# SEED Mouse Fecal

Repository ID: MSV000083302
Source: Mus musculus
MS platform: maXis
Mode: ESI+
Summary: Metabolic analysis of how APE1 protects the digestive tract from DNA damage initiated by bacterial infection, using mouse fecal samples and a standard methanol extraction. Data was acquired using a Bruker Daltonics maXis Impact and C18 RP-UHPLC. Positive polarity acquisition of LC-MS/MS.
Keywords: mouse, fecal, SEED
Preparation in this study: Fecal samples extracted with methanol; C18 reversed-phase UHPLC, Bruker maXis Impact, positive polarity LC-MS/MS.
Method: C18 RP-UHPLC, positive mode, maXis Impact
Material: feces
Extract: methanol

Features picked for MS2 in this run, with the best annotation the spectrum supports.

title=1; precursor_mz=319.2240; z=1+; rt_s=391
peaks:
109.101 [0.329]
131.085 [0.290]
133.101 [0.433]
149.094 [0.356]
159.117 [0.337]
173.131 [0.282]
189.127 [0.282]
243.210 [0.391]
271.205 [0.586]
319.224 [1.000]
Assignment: Ion formula probably C20H31O3+. Another ion of the same compound would help confirm this.
Annotated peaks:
m/z 109.101 C8H13+
m/z 131.085 C10H11+
m/z 173.131 C13H17+
m/z 189.127 C13H17O+
m/z 243.210 C18H27+ (C2H4O3 lost)
m/z 271.205 C19H27O+ (CH4O2 lost)
m/z 319.224 C20H31O3+ precursor

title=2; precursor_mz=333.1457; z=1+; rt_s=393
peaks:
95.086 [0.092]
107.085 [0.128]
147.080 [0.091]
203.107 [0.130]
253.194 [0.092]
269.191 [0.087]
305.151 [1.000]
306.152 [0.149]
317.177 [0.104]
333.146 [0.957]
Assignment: Ion formula C20H22NaO3+; adduct and structure open. Another ion of the same compound would help confirm this.
Annotated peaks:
m/z 107.085 C8H11+
m/z 147.080 C10H11O+
m/z 305.151 C19H22NaO2+ (CO lost)
m/z 333.146 C20H22NaO3+ precursor

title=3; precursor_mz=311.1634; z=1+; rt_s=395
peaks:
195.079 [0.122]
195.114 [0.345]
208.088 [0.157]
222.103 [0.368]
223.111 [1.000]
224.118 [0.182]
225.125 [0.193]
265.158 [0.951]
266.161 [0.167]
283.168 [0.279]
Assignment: Precursor ion composition C20H23O3+; no structure assigned.
Annotated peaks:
m/z 195.079 C14H11O+
m/z 208.088 C15H12O+•
m/z 222.103 C16H14O+•
m/z 223.111 C16H15O+ (C4H8O2 lost)
m/z 224.118 C16H16O+•
m/z 265.158 C19H21O+ (CH2O2 lost)
m/z 283.168 C19H23O2+ (CO lost)

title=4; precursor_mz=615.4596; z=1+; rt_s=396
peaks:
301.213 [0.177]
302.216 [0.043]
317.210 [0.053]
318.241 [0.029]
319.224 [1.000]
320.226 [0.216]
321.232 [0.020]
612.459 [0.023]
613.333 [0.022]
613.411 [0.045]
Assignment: Ion formula C36H64NaO6+; adduct and structure open. Likely class: Fatty Acyls.
Annotated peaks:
m/z 317.210 C20H29O3+

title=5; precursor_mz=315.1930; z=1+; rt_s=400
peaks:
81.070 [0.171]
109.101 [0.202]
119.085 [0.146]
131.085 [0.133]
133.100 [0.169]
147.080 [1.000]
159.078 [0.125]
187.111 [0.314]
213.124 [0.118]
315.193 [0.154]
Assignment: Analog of 9-hydroxy-1,4a-dimethyl-7-propan-2-yl-2,3,4,9,10,10a-hexahydrophenanthrene-1-carboxylic acid (CC(C)c1ccc2c(c1)C(O)CC1C(C)(C(=O)O)CCCC21C); mass difference -2.0157, -H2. That gives C20H26O3 ([M+H]+). The scaffold is a hypothesis.
Annotated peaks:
m/z 81.070 C6H9+
m/z 109.101 C8H13+
m/z 119.085 C9H11+
m/z 131.085 C10H11+
m/z 147.080 C10H11O+
m/z 187.111 C13H15O+
m/z 315.193 C20H27O3+ precursor

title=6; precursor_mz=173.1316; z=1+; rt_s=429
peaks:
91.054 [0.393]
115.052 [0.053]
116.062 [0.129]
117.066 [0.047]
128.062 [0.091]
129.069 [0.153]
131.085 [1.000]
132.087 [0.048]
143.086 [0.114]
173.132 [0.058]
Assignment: Ion formula C13H17+; adduct and structure open. May be an in-source fragment.
Annotated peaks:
m/z 91.054 C7H7+ (C6H10 lost)
m/z 116.062 C9H8+•
m/z 129.069 C10H9+ (C3H8 lost)
m/z 131.085 C10H11+ (C3H6 lost)
m/z 143.086 C11H11+ (C2H6 lost)
m/z 173.132 C13H17+ precursor

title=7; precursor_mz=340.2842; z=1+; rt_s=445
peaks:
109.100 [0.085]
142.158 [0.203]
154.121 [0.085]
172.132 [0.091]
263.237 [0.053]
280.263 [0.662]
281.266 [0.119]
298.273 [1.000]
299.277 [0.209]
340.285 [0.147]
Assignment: Ion C20H38NO3+, likely [M+H]+ of C20H37NO3; structure open. Likely class: Fatty Acyls.
Annotated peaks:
m/z 109.100 C8H13+
m/z 142.158 C9H20N+
m/z 154.121 C9H16NO+
m/z 172.132 C9H18NO2+
m/z 280.263 C18H34NO+ (C2H4O2 lost)
m/z 298.273 C18H36NO2+ (C2H2O lost)
m/z 340.285 C20H38NO3+ precursor

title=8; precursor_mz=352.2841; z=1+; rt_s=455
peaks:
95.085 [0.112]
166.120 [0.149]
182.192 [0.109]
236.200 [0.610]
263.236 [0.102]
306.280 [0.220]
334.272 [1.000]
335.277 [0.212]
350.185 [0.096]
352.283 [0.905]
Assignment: Ion formula C21H38NO3+; adduct and structure open.
Annotated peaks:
m/z 95.085 C7H11+
m/z 236.200 C15H26NO+
m/z 263.236 C18H31O+ (C3H7NO2 lost)
m/z 334.272 C21H36NO2+ (H2O lost)
m/z 352.283 C21H38NO3+ precursor

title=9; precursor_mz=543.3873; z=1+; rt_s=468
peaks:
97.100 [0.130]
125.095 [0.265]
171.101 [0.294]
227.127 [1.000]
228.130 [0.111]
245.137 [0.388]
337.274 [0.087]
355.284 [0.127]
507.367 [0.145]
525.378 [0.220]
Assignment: Ion C30H55O8+, likely [M+H]+ of C30H54O8; structure open.
Annotated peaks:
m/z 97.100 C7H13+
m/z 125.095 C8H13O+
m/z 171.101 C9H15O3+
m/z 227.127 C12H19O4+
m/z 245.137 C12H21O5+
m/z 355.284 C21H39O4+
m/z 507.367 C30H51O6+ (2 H2O lost)

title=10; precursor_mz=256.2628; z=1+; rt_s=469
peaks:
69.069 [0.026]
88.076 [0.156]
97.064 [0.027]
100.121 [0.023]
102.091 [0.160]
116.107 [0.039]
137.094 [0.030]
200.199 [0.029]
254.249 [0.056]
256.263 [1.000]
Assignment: Ion C16H34NO+, likely [M+H]+ of C16H33NO; structure open. Likely class: Fatty Acyls.
Annotated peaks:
m/z 69.069 C5H9+
m/z 88.076 C4H10NO+
m/z 97.064 C6H9O+
m/z 102.091 C5H12NO+
m/z 116.107 C6H14NO+
m/z 200.199 C12H26NO+ (C4H8 lost)
m/z 256.263 C16H34NO+ precursor
